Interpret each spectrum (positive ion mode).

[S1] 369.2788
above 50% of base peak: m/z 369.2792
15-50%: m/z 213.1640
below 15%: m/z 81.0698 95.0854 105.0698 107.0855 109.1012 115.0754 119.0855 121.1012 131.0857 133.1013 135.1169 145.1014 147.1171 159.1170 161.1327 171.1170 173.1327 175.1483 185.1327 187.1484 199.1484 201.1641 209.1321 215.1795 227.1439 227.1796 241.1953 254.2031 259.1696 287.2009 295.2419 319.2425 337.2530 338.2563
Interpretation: Composition C25H37O2+; not identified further. Likely class: Steroids and steroid derivatives. (p = 1.00). Retention 17.2 min.
Peaks: 81.0698 C6H9+; 95.0854 C7H11+; 105.0698 C8H9+; 107.0855 C8H11+; 109.1012 C8H13+; 115.0754 C6H11O2+; 119.0855 C9H11+; 121.1012 C9H13+; 131.0857 C10H11+; 133.1013 C10H13+; 135.1169 C10H15+; 145.1014 C11H13+; 147.1171 C11H15+; 159.1170 C12H15+; 161.1327 C12H17+; 171.1170 C13H15+ (loss of C12H22O2); 173.1327 C13H17+ (loss of C12H20O2); 175.1483 C13H19+ (loss of C12H18O2); 185.1327 C14H17+ (loss of C11H20O2); 187.1484 C14H19+ (loss of C11H18O2); 199.1484 C15H19+ (loss of C10H18O2); 201.1641 C15H21+ (loss of C10H16O2); 209.1321 C16H17+ (loss of C9H20O2); 213.1640 C16H21+ (loss of C9H16O2); 215.1795 C16H23+ (loss of C9H14O2); 227.1439 C16H19O+ (loss of C9H18O); 227.1796 C17H23+ (loss of C8H14O2); 241.1953 C18H25+ (loss of C7H12O2); 254.2031 C19H26+•; 259.1696 C17H23O2+ (loss of C8H14); 287.2009 C19H27O2+ (loss of C6H10); 295.2419 C22H31+ (loss of C3H6O2); 319.2425 C24H31+ (loss of CH6O2); 337.2530 C24H33O+ (loss of CH4O); 369.2792 C25H37O2+ precursor

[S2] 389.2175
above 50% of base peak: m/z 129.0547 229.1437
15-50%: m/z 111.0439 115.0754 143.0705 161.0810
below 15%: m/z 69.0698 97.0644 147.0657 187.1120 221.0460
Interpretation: Ion C19H33O8+, likely [M+H]+ of C19H32O8; structure open. (p = 0.99). Retention 17.1 min.
Peaks: 69.0698 C5H9+; 97.0644 C6H9O+; 111.0439 C6H7O2+; 115.0754 C6H11O2+; 129.0547 C6H9O3+; 143.0705 C7H11O3+; 147.0657 C6H11O4+; 161.0810 C7H13O4+; 187.1120 C13H15O+; 229.1437 C12H21O4+ (loss of C7H12O4)

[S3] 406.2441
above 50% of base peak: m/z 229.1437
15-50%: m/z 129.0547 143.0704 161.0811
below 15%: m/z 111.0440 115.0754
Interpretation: Ion C19H36NO8+, likely [M+NH4]+ of C19H32O8; structure open. (p = 0.99). Retention 17.1 min.
Peaks: 111.0440 C6H7O2+; 115.0754 C6H11O2+; 129.0547 C6H9O3+; 143.0704 C7H11O3+; 161.0811 C7H13O4+; 229.1437 C12H21O4+ (loss of C7H15NO4)
Ranked candidates for C19H32O8 [M+NH4]+: COC(=O)CCCCC(=O)OCC(C)(C)COC(=O)CCCCC(=O)OC (in silico) 12%; something else 88%

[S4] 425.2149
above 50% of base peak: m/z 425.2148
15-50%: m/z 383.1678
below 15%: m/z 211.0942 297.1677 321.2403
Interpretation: Ion C20H34NaO8+, likely [M+Na]+ of C20H34O8; structure open. (p = 1.00). Retention 16.6 min.
Peaks: 211.0942 C9H16NaO4+; 297.1677 C14H26NaO5+ (loss of C6H8O3); 383.1678 C17H28NaO8+ (loss of C3H6); 425.2148 C20H34NaO8+ precursor

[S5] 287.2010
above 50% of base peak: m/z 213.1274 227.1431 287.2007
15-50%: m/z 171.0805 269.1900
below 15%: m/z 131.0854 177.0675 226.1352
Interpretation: Composition C19H27O2+; not identified further. Likely class: Prenol lipids. (p = 1.00). Retention 17.1 min.
Peaks: 131.0854 C10H11+ (loss of C9H16O2); 171.0805 C12H11O+ (loss of C7H16O); 213.1274 C15H17O+ (loss of C4H10O); 227.1431 C16H19O+ (loss of C3H8O); 269.1900 C19H25O+ (loss of H2O); 287.2007 C19H27O2+ precursor

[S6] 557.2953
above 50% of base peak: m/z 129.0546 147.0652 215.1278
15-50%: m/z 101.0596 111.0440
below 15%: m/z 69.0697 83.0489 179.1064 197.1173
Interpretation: Tentative composition C28H45O11+. (p = 0.51). Retention 16.7 min.
Peaks: 69.0697 C5H9+; 83.0489 C5H7O+; 101.0596 C5H9O2+; 111.0440 C6H7O2+; 129.0546 C6H9O3+; 147.0652 C6H11O4+; 179.1064 C11H15O2+; 197.1173 C11H17O3+; 215.1278 C11H19O4+

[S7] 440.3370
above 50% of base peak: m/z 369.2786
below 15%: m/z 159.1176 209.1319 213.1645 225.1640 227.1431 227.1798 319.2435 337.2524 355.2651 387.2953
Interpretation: Ion C25H46NO5+, likely [M+NH4]+ of C25H42O5; structure open. Likely class: Steroids and steroid derivatives. (p = 0.93). Retention 17.2 min.
Peaks: 159.1176 C12H15+; 209.1319 C16H17+; 213.1645 C16H21+; 225.1640 C17H21+; 227.1431 C16H19O+; 227.1798 C17H23+; 337.2524 C24H33O+ (loss of CH13NO4); 369.2786 C25H37O2+ (loss of H9NO3)
Ranked candidates for C25H42O5 [M+NH4]+: Cholic Acid, Methyl Ester, COC(=O)CCC(C)C1CCC2C3C(O)CC4CC(O)CCC4(C)C3CC(O)C12C 19%; CC(CC(C)C1CCC2C3C(O)CC4CC(O)CCC4(C)C3CC(O)C12C)C(=O)O 5%; something else 76%

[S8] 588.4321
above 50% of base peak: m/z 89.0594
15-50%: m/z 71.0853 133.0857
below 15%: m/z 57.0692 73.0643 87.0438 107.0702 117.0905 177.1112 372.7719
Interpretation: Ion C28H62NO11+, likely [M+NH4]+ of C28H58O11; structure open. Likely class: Organooxygen compounds. (p = 0.97). Retention 16.6 min.
Peaks: 57.0692 C4H9+; 71.0853 C5H11+; 73.0643 C4H9O+; 87.0438 C4H7O2+; 89.0594 C4H9O2+; 107.0702 C4H11O3+; 117.0905 C6H13O2+; 133.0857 C6H13O3+; 177.1112 C8H17O4+
Ranked candidates for C28H58O11 [M+NH4]+: CCCCCCCCOCCOCCOCCOCCOCCOCCOCCOCCOCCOCCO 50%; CCCCC(CC)COCCOCCOCCOCCOCCOCCOCCOCCOCCOCCO 6%; something else 44%

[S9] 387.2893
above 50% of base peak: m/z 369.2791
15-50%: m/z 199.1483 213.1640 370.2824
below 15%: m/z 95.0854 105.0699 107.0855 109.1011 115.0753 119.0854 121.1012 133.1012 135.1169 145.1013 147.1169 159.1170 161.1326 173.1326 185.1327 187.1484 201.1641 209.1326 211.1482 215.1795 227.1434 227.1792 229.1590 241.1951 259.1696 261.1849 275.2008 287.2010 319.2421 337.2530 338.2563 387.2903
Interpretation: Cholic Acid, Methyl Ester, COC(=O)CCC(C)C1CCC2C3C(O)CC4CC(O)CCC4(C)C3CC(O)C12C; C25H42O5, [M+H-2H2O]+. No standard was run. Likely class: Steroids and steroid derivatives. (p = 0.93). Retention 17.2 min.
Peaks: 95.0854 C7H11+; 105.0699 C8H9+; 107.0855 C8H11+; 109.1011 C8H13+; 115.0753 C6H11O2+; 119.0854 C9H11+; 121.1012 C9H13+; 133.1012 C10H13+; 135.1169 C10H15+; 145.1013 C11H13+; 147.1169 C11H15+; 159.1170 C12H15+; 161.1326 C12H17+; 173.1326 C13H17+; 185.1327 C14H17+; 187.1484 C14H19+; 199.1483 C15H19+ (loss of C10H20O3); 201.1641 C15H21+ (loss of C10H18O3); 209.1326 C16H17+ (loss of C9H22O3); 211.1482 C16H19+ (loss of C9H20O3); 213.1640 C16H21+ (loss of C9H18O3); 215.1795 C16H23+ (loss of C9H16O3); 227.1434 C16H19O+ (loss of C9H20O2); 227.1792 C17H23+ (loss of C8H16O3); 229.1590 C16H21O+ (loss of C9H18O2); 241.1951 C18H25+ (loss of C7H14O3); 259.1696 C17H23O2+ (loss of C8H16O); 261.1849 C17H25O2+ (loss of C8H14O); 275.2008 C18H27O2+ (loss of C7H12O); 287.2010 C19H27O2+ (loss of C6H12O); 319.2421 C24H31+ (loss of CH8O3); 337.2530 C24H33O+ (loss of CH6O2); 369.2791 C25H37O2+ (loss of H2O); 387.2903 C25H39O3+ precursor
Ranked candidates for C25H42O5 [M+H-2H2O]+: Cholic Acid, Methyl Ester, COC(=O)CCC(C)C1CCC2C3C(O)CC4CC(O)CCC4(C)C3CC(O)C12C 93%; something else 7%

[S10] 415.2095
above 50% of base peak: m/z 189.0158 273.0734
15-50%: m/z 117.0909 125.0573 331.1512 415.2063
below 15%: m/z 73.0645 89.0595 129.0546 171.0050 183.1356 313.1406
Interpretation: Ion C22H32NaO6+, likely [M+Na]+ of C22H32O6; structure open. Likely class: Benzene and substituted derivatives. (p = 0.96). Retention 17.0 min.
Peaks: 73.0645 C4H9O+; 117.0909 C6H13O2+; 125.0573 C5H10NaO2+; 129.0546 C6H9O3+; 183.1356 C9H20NaO2+; 189.0158 C8H6NaO4+; 273.0734 C13H14NaO5+ (loss of C9H18O); 313.1406 C17H22NaO4+ (loss of C5H10O2); 331.1512 C17H24NaO5+ (loss of C5H8O); 415.2063 C22H32NaO6+ precursor

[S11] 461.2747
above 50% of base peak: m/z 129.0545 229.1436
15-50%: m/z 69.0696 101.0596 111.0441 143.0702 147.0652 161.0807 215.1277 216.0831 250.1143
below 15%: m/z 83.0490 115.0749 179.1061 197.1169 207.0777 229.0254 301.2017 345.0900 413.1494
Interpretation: Ion C23H41O9+, likely [M+H]+ of C23H40O9; structure open. (p = 0.97). Retention 17.3 min.
Peaks: 69.0696 C5H9+; 83.0490 C5H7O+; 101.0596 C5H9O2+; 111.0441 C6H7O2+; 115.0749 C6H11O2+; 129.0545 C6H9O3+; 143.0702 C7H11O3+; 147.0652 C6H11O4+; 161.0807 C7H13O4+; 179.1061 C11H15O2+; 197.1169 C11H17O3+; 215.1277 C11H19O4+; 229.1436 C12H21O4+; 301.2017 C16H29O5+ (loss of C7H12O4)

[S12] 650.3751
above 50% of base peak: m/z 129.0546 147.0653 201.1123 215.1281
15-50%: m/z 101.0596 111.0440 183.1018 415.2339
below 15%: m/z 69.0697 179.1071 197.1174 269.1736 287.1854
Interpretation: Ion C31H56NO13+, likely [M+NH4]+ of C31H52O13; structure open. (p = 0.97). Retention 16.7 min.
Peaks: 69.0697 C5H9+; 101.0596 C5H9O2+; 111.0440 C6H7O2+; 129.0546 C6H9O3+; 147.0653 C6H11O4+; 179.1071 C11H15O2+; 183.1018 C10H15O3+; 197.1174 C11H17O3+; 201.1123 C10H17O4+; 215.1281 C11H19O4+; 269.1736 C15H25O4+; 287.1854 C15H27O5+; 415.2339 C21H35O8+

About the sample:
Acquired on: Q Exactive
Sample: run type: blank
Study: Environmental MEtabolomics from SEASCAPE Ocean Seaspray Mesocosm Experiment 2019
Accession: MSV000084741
